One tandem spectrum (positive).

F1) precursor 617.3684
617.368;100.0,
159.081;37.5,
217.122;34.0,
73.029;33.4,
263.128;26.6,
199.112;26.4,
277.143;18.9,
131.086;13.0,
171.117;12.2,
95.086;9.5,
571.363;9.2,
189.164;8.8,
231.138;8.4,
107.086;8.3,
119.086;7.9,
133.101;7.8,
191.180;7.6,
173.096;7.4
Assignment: Composition C35H53O9+; not identified further. Confidence 0.91. Energy setting: 27.5.
Possible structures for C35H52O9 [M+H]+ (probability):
- CC1CC2(OC3CC4(C)C5=CCC6C(C)(C)C(OC7OCC(O)C(O)C7O)CCC67CC57CCC4(C)C13)OC(O)C1(C)OC21 (0.20)
- something else (0.80)

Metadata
Organism listed for the study: Ilex latifolia
MS platform: Q Exactive
Study: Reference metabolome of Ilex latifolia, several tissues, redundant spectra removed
